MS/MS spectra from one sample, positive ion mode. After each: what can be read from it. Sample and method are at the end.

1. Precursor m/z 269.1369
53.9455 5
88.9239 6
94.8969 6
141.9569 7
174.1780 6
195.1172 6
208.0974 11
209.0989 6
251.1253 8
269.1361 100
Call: No confident match or formula. Eluted at 153 s.

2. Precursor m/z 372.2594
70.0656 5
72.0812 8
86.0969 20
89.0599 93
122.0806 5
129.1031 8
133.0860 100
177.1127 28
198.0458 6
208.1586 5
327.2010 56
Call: C16H38NO8+; most likely C16H34O8 as [M+NH4]+. No structure assigned. Class: Organooxygen compounds. Confidence 0.92. Eluted at 134 s.
Peaks:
  89.0599 = C4H9O2+
  133.0860 = C6H13O3+
  177.1127 = C8H17O4+
  327.2010 = C14H31O8+ (loss of C2H7N)
Possible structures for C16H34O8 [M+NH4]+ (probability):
  CCOCCOCCOCCOCCOCCOCCOCCO (20%)
  something else (80%)

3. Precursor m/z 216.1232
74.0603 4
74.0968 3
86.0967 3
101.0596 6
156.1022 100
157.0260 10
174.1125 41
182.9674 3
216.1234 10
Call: Ion formula C10H18NO4+; adduct and structure open. Confidence 0.99. Eluted at 60 s.
Peaks:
  74.0603 = C3H8NO+
  101.0596 = C5H9O2+
  156.1022 = C8H14NO2+ (loss of C2H4O2)
  174.1125 = C8H16NO3+ (loss of C2H2O)
  216.1234 = C10H18NO4+ precursor

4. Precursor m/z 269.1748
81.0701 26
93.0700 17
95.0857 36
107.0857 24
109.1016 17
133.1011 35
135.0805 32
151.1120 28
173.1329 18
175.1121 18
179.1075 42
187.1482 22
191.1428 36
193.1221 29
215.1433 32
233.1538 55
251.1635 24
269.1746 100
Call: C15H25O4+; most likely C15H24O4 as [M+H]+. No structure assigned. Confidence 0.88. Eluted at 140 s.
Peaks:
  81.0701 = C6H9+
  93.0700 = C7H9+
  95.0857 = C7H11+
  107.0857 = C8H11+
  109.1016 = C8H13+
  133.1011 = C10H13+
  135.0805 = C9H11O+
  151.1120 = C10H15O+
  173.1329 = C13H17+ (loss of C2H8O4)
  175.1121 = C12H15O+ (loss of C3H10O3)
  179.1075 = C11H15O2+ (loss of C4H10O2)
  187.1482 = C14H19+ (loss of CH6O4)
  191.1428 = C13H19O+ (loss of C2H6O3)
  193.1221 = C12H17O2+ (loss of C3H8O2)
  215.1433 = C15H19O+ (loss of 3 H2O)
  233.1538 = C15H21O2+ (loss of 2 H2O)
  251.1635 = C15H23O3+ (loss of H2O)
  269.1746 = C15H25O4+ precursor
Possible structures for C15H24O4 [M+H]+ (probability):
  Deoxydihydro-artemisinin, CC1CCC2C(C)C(O)OC3OC4(C)CCC1C32O4 (10%)
  CC1CCC2C(C)COC3OC4(C)CCC1C32OO4 (3%)
  something else (87%)

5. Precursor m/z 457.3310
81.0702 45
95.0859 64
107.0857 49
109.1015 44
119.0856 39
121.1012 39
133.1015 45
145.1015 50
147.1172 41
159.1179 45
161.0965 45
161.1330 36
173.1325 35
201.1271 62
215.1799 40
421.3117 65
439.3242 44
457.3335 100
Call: Ion formula C29H45O4+; adduct and structure open. Confidence 1.00. Eluted at 217 s.
Peaks:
  81.0702 = C6H9+
  95.0859 = C7H11+
  107.0857 = C8H11+
  109.1015 = C8H13+
  119.0856 = C9H11+
  121.1012 = C9H13+
  133.1015 = C10H13+
  145.1015 = C11H13+
  147.1172 = C11H15+
  159.1179 = C12H15+
  161.0965 = C11H13O+
  161.1330 = C12H17+
  173.1325 = C13H17+
  201.1271 = C14H17O+
  215.1799 = C16H23+
  421.3117 = C29H41O2+ (loss of 2 H2O)
  457.3335 = C29H45O4+ precursor

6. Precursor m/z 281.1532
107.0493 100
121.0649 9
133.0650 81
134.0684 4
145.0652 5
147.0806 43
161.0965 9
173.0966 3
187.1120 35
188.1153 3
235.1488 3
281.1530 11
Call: Ion formula C19H21O2+; adduct and structure open. Confidence 0.98. Eluted at 220 s.
Peaks:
  107.0493 = C7H7O+
  121.0649 = C8H9O+
  133.0650 = C9H9O+
  145.0652 = C10H9O+
  147.0806 = C10H11O+
  161.0965 = C11H13O+
  187.1120 = C13H15O+ (loss of C6H6O)
  281.1530 = C19H21O2+ precursor

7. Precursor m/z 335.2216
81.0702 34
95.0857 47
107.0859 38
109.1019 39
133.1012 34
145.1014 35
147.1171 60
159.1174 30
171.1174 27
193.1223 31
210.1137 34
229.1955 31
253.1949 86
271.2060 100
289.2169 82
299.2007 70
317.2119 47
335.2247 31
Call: C20H31O4+; most likely C20H30O4 as [M+H]+. No structure assigned. Confidence 0.92. Eluted at 217 s.
Peaks:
  81.0702 = C6H9+
  95.0857 = C7H11+
  107.0859 = C8H11+
  109.1019 = C8H13+
  133.1012 = C10H13+
  145.1014 = C11H13+
  147.1171 = C11H15+
  159.1174 = C12H15+
  171.1174 = C13H15+
  193.1223 = C12H17O2+
  229.1955 = C17H25+
  253.1949 = C19H25+ (loss of CH6O4)
  271.2060 = C19H27O+ (loss of CH2O2 + H2O)
  289.2169 = C19H29O2+ (loss of CH2O2)
  299.2007 = C20H27O2+ (loss of 2 H2O)
  317.2119 = C20H29O3+ (loss of H2O)
  335.2247 = C20H31O4+ precursor
Possible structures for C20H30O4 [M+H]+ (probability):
  Agathic acid, C=C1CCC2C(C)(C(=O)O)CCCC2(C)C1CCC(C)=CC(=O)O (17%)
  C=CC1(C)CC(O)C2(CCC3C(C)(C(=O)O)CCCC3(C)C2=O)C1 (11%)
  CC1(C(=O)O)CCCC2(C)C3CCC4CC3(CCC12)CC4C(=O)O (7%)
  something else (65%)

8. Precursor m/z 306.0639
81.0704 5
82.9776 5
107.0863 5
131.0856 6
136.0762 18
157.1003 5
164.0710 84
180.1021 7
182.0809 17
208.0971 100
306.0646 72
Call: Formula only (level 4): C11H15NO7S, [M+H]+. Eluted at 176 s.
Peaks:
  81.0704 = C6H9+
  107.0863 = C8H11+
  131.0856 = C10H11+
  136.0762 = C8H10NO+
  164.0710 = C9H10NO2+
  180.1021 = C10H14NO2+
  182.0809 = C9H12NO3+
  208.0971 = C11H14NO3+ (loss of H2O4S)
  306.0646 = C11H16NO7S+ precursor

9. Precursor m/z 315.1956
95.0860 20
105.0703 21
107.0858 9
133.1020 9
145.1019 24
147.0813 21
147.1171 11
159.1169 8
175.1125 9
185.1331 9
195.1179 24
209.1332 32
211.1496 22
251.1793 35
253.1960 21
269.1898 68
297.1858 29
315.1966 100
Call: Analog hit: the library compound | C=C1CCC2C(C)(C(=O)O)CCCC2(C)C1CCC(=CCO)CO | [M+H-H2O]+ | delta -4.0313 | -H4. Ion formula C20H27O3+. Treat the relationship as a lead only. Eluted at 179 s.
Peaks:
  95.0860 = C7H11+
  105.0703 = C8H9+
  107.0858 = C8H11+
  133.1020 = C10H13+
  145.1019 = C11H13+
  147.0813 = C10H11O+
  147.1171 = C11H15+
  159.1169 = C12H15+
  185.1331 = C14H17+
  195.1179 = C15H15+
  209.1332 = C16H17+
  251.1793 = C19H23+ (loss of CH2O2 + H2O)
  269.1898 = C19H25O+ (loss of CH2O2)
  297.1858 = C20H25O2+ (loss of H2O)
  315.1966 = C20H27O3+ precursor

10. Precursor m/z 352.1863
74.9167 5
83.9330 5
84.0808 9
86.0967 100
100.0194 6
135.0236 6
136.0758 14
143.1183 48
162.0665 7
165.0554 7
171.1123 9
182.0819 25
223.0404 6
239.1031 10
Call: C17H26N3O5+; most likely C17H25N3O5 as [M+H]+. No structure assigned. Confidence 0.98. Eluted at 124 s.
Peaks:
  84.0808 = C5H10N+
  86.0967 = C5H12N+
  136.0758 = C8H10NO+
  143.1183 = C7H15N2O+
  162.0665 = C8H8N3O+
  165.0554 = C9H9O3+
  171.1123 = C8H15N2O2+
  182.0819 = C9H12NO3+
  239.1031 = C11H15N2O4+
Possible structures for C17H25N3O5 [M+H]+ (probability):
  Ile-Gly-Tyr, CCC(C)C(N)C(=O)NCC(=O)NC(Cc1ccc(O)cc1)C(=O)O (47%)
  Gly-Leu-Tyr, CC(C)CC(NC(=O)CN)C(=O)NC(Cc1ccc(O)cc1)C(=O)O (5%)
  Leu-Gly-Tyr, CC(C)CC(N)C(=O)NCC(=O)NC(Cc1ccc(O)cc1)C(=O)O (3%)
  something else (45%)

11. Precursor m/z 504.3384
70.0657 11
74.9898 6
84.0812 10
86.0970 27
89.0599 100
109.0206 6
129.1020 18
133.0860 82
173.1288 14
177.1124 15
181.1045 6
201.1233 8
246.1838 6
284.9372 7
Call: Ion formula C22H50NO11+; adduct and structure open. Class: Organooxygen compounds. Confidence 0.97. Eluted at 166 s.
Peaks:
  89.0599 = C4H9O2+
  133.0860 = C6H13O3+
  177.1124 = C8H17O4+

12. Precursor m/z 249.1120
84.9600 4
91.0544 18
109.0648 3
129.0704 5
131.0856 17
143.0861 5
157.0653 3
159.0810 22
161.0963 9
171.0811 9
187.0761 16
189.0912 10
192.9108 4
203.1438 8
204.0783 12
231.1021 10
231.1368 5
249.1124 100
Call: Ion formula C14H17O4+; adduct and structure open. Confidence 1.00. Eluted at 180 s.
Peaks:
  91.0544 = C7H7+
  109.0648 = C7H9O+
  129.0704 = C10H9+
  131.0856 = C10H11+
  143.0861 = C11H11+
  157.0653 = C11H9O+ (loss of C3H8O3)
  159.0810 = C11H11O+ (loss of C3H6O3)
  161.0963 = C11H13O+ (loss of C3H4O3)
  171.0811 = C12H11O+ (loss of C2H6O3)
  187.0761 = C12H11O2+ (loss of C2H6O2)
  189.0912 = C12H13O2+ (loss of C2H4O2)
  204.0783 = C12H12O3+•
  231.1021 = C14H15O3+ (loss of H2O)
  249.1124 = C14H17O4+ precursor

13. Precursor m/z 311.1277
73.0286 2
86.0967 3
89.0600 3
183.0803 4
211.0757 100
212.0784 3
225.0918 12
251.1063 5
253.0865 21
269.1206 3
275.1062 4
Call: Ion formula C19H19O4+; adduct and structure open. Confidence 1.00. Eluted at 152 s.
Peaks:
  183.0803 = C13H11O+
  211.0757 = C14H11O2+
  225.0918 = C15H13O2+ (loss of C4H6O2)
  251.1063 = C17H15O2+ (loss of C2H4O2)
  253.0865 = C16H13O3+ (loss of C3H6O)

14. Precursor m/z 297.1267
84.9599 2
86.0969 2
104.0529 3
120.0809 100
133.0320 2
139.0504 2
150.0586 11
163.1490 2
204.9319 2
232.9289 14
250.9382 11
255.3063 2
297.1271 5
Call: Formula C14H20N2O3S, ion [M+H]+. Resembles H-Phe-Met-OH (CSCCC(NC(=O)C(N)Cc1ccccc1)C(=O)O) but not peak for peak; possibly an isomer. Eluted at 132 s.
Peaks:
  86.0969 = C5H12N+
  104.0529 = C4H10NS+
  120.0809 = C8H10N+
  133.0320 = C5H9O2S+
  150.0586 = C5H12NO2S+
  297.1271 = C14H21N2O3S+ precursor

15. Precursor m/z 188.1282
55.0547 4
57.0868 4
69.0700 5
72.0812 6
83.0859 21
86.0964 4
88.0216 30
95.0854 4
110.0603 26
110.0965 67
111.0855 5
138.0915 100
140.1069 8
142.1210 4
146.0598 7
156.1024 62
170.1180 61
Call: C9H18NO3+; most likely C9H17NO3 as [M+H]+. No structure assigned. Confidence 0.96. Eluted at 131 s.
Peaks:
  69.0700 = C5H9+
  72.0812 = C4H10N+
  83.0859 = C6H11+
  86.0964 = C5H12N+
  95.0854 = C7H11+ (loss of C2H7NO3)
  110.0603 = C6H8NO+ (loss of C3H10O2)
  110.0965 = C7H12N+ (loss of C2H6O3)
  138.0915 = C8H12NO+ (loss of CH6O2)
  140.1069 = C8H14NO+ (loss of CH4O2)
  156.1024 = C8H14NO2+ (loss of CH4O)
  170.1180 = C9H16NO2+ (loss of H2O)

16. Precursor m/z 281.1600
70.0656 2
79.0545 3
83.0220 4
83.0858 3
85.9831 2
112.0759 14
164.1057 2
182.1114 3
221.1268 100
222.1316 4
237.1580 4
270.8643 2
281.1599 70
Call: Not annotated. Eluted at 186 s.

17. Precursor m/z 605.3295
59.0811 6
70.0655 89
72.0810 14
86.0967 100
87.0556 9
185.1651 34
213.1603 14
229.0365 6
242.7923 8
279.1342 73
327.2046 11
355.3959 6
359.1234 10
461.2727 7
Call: C29H45N6O8+; most likely C29H44N6O8 as [M+H]+. No structure assigned. Class: Polypeptides. Confidence 0.96. Eluted at 154 s.
Peaks:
  70.0655 = C4H8N+
  72.0810 = C4H10N+
  86.0967 = C5H12N+
  87.0556 = C3H7N2O+
  185.1651 = C10H21N2O+
  213.1603 = C11H21N2O2+
  279.1342 = C14H19N2O4+
  359.1234 = C18H19N2O6+
  461.2727 = C19H37N6O7+

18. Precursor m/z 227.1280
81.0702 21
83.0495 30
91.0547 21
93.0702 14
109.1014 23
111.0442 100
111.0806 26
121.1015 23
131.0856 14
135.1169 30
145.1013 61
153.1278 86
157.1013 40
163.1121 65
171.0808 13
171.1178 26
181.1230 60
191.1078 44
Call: Ion formula C12H19O4+; adduct and structure open. Confidence 1.00. Eluted at 211 s.
Peaks:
  81.0702 = C6H9+
  83.0495 = C5H7O+
  91.0547 = C7H7+
  93.0702 = C7H9+
  109.1014 = C8H13+
  111.0442 = C6H7O2+
  111.0806 = C7H11O+
  121.1015 = C9H13+
  131.0856 = C10H11+ (loss of C2H8O4)
  135.1169 = C10H15+ (loss of C2H4O4)
  145.1013 = C11H13+ (loss of CH6O4)
  153.1278 = C10H17O+ (loss of C2H2O3)
  163.1121 = C11H15O+ (loss of CH2O2 + H2O)
  181.1230 = C11H17O2+ (loss of CH2O2)
  191.1078 = C12H15O2+ (loss of 2 H2O)

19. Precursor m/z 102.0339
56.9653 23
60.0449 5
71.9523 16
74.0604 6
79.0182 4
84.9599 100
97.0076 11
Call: No annotation. Eluted at 68 s.

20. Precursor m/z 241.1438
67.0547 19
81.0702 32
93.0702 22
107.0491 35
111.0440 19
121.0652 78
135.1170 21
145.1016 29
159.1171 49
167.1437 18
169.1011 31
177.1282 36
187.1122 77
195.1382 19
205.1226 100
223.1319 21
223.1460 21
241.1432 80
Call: C13H21O4+; most likely C13H20O4 as [M+H]+. No structure assigned. Confidence 0.80. Eluted at 178 s.
Peaks:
  67.0547 = C5H7+
  81.0702 = C6H9+
  93.0702 = C7H9+
  107.0491 = C7H7O+
  111.0440 = C6H7O2+
  121.0652 = C8H9O+
  135.1170 = C10H15+
  145.1016 = C11H13+ (loss of C2H8O4)
  159.1171 = C12H15+ (loss of CH6O4)
  167.1437 = C11H19O+ (loss of C2H2O3)
  169.1011 = C13H13+ (loss of H8O4)
  177.1282 = C12H17O+ (loss of CH2O2 + H2O)
  187.1122 = C13H15O+ (loss of 3 H2O)
  195.1382 = C12H19O2+ (loss of CH2O2)
  205.1226 = C13H17O2+ (loss of 2 H2O)
  241.1432 = C13H21O4+ precursor

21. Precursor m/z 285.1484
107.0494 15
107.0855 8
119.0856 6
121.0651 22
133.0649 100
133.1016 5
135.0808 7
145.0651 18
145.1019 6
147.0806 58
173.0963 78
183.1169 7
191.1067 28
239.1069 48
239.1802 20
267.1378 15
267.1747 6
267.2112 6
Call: Ion formula C18H21O3+; adduct and structure open. Confidence 1.00. Eluted at 193 s.
Peaks:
  107.0494 = C7H7O+
  107.0855 = C8H11+
  119.0856 = C9H11+
  121.0651 = C8H9O+
  133.0649 = C9H9O+
  133.1016 = C10H13+
  135.0808 = C9H11O+
  145.0651 = C10H9O+
  145.1019 = C11H13+
  147.0806 = C10H11O+
  173.0963 = C12H13O+
  183.1169 = C14H15+
  191.1067 = C12H15O2+ (loss of C6H6O)
  239.1069 = C16H15O2+ (loss of C2H6O)
  267.1378 = C18H19O2+ (loss of H2O)

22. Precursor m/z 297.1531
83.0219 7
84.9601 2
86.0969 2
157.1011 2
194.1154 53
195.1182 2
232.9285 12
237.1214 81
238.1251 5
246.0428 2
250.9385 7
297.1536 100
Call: Unknown. Eluted at 157 s.

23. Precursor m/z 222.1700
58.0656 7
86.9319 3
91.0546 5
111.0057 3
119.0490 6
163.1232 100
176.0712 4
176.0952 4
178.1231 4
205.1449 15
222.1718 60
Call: C11H20N5+; most likely C11H19N5 as [M+H]+. No structure assigned. Confidence 0.95. Eluted at 130 s.
Peaks:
  58.0656 = C3H8N+
  91.0546 = C7H7+
  163.1232 = C10H15N2+ (loss of CH5N3)
  205.1449 = C11H17N4+ (loss of NH3)
  222.1718 = C11H20N5+ precursor

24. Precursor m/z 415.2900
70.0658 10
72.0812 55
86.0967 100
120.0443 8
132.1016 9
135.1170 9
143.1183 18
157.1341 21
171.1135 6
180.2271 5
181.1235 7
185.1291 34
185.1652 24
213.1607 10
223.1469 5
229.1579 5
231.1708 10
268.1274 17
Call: C20H39N4O5+; most likely C20H38N4O5 as [M+H]+. No structure assigned. Confidence 0.95. Eluted at 180 s.
Peaks:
  70.0658 = C4H8N+
  72.0812 = C4H10N+
  86.0967 = C5H12N+
  120.0443 = C7H6NO+
  132.1016 = C6H14NO2+
  135.1170 = C10H15+
  143.1183 = C7H15N2O+
  157.1341 = C8H17N2O+
  171.1135 = C8H15N2O2+
  181.1235 = C11H17O2+
  185.1291 = C9H17N2O2+
  185.1652 = C10H21N2O+
  213.1607 = C11H21N2O2+
  231.1708 = C11H23N2O3+
Possible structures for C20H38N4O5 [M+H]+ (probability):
  CCC(C)C(NC(=O)C(NC(=O)C(NC(=O)C(C)N)C(C)CC)C(C)C)C(=O)O (in silico) (7%)
  CCC(C)C(NC(=O)C(C)N)C(=O)NC(C(=O)NC(CC(C)C)C(=O)O)C(C)C (in silico) (3%)
  something else (90%)

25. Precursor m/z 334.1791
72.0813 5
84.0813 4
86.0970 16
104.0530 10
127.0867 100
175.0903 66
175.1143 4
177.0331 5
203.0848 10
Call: C14H28N3O4S+; most likely C14H27N3O4S as [M+H]+. No structure assigned. Confidence 0.96. Eluted at 144 s.
Peaks:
  72.0813 = C4H10N+
  84.0813 = C5H10N+
  86.0970 = C5H12N+
  104.0530 = C4H10NS+
  127.0867 = C6H11N2O+
  175.0903 = C7H15N2OS+
  203.0848 = C8H15N2O2S+
Possible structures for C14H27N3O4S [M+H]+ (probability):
  Ala-Met-Ile, CCC(C)C(NC(=O)C(CCSC)NC(=O)C(C)N)C(=O)O (25%)
  something else (75%)

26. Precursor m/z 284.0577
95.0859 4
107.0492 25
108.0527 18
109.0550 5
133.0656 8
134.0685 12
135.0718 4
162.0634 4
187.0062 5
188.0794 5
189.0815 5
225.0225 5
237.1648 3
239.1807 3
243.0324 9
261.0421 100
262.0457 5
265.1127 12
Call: No annotation. Eluted at 197 s.

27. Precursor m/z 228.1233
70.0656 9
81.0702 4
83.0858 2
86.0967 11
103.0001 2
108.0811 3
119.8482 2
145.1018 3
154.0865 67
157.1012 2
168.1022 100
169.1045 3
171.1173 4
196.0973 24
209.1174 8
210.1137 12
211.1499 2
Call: Ion formula C11H18NO4+; adduct and structure open. Confidence 1.00. Eluted at 186 s.
Peaks:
  70.0656 = C4H8N+
  86.0967 = C5H12N+
  154.0865 = C8H12NO2+ (loss of C3H6O2)
  168.1022 = C9H14NO2+ (loss of C2H4O2)
  196.0973 = C10H14NO3+ (loss of CH4O)
  210.1137 = C11H16NO3+ (loss of H2O)

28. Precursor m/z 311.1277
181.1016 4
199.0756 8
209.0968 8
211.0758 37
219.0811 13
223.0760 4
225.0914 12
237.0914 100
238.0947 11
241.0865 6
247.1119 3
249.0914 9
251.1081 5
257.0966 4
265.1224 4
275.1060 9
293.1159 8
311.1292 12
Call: Ion formula C19H19O4+; adduct and structure open. Confidence 1.00. Eluted at 192 s.
Peaks:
  199.0756 = C13H11O2+
  209.0968 = C15H13O+
  211.0758 = C14H11O2+
  219.0811 = C16H11O+ (loss of C3H8O3)
  223.0760 = C15H11O2+ (loss of C4H8O2)
  225.0914 = C15H13O2+ (loss of C4H6O2)
  237.0914 = C16H13O2+ (loss of C3H6O2)
  241.0865 = C15H13O3+ (loss of C4H6O)
  249.0914 = C17H13O2+ (loss of C2H6O2)
  251.1081 = C17H15O2+ (loss of C2H4O2)
  265.1224 = C18H17O2+ (loss of CH2O2)
  275.1060 = C19H15O2+ (loss of 2 H2O)
  311.1292 = C19H19O4+ precursor

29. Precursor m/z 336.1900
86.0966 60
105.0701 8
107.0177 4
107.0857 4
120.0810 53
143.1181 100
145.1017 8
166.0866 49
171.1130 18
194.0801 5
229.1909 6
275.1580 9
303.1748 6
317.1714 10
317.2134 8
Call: C17H26N3O4+; most likely C17H25N3O4 as [M+H]+. No structure assigned. Confidence 0.97. Eluted at 182 s.
Peaks:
  86.0966 = C5H12N+
  105.0701 = C8H9+
  107.0857 = C8H11+
  120.0810 = C8H10N+
  143.1181 = C7H15N2O+
  145.1017 = C11H13+
  166.0866 = C9H12NO2+
  171.1130 = C8H15N2O2+
Possible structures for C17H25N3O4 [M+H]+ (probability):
  Gly-Leu-Phe, CC(C)CC(NC(=O)CN)C(=O)NC(Cc1ccccc1)C(=O)O (20%)
  Leu-Gly-Phe, CC(C)CC(N)C(=O)NCC(=O)NC(Cc1ccccc1)C(=O)O (5%)
  Val-Ala-Phe, CC(NC(=O)C(N)C(C)C)C(=O)NC(Cc1ccccc1)C(=O)O (4%)
  something else (71%)

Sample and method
Species: Rattus norvegicus
Acquired on: Q Exactive
Preparation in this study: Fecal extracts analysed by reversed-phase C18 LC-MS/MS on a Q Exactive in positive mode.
Treatment: prebiotic diet
Setting: chronic disruption of rhythms
Material: feces
Project: ONR Primary - Rat - fecal
Tags: ONR, Stool, metabolomics, sleep, GNPS
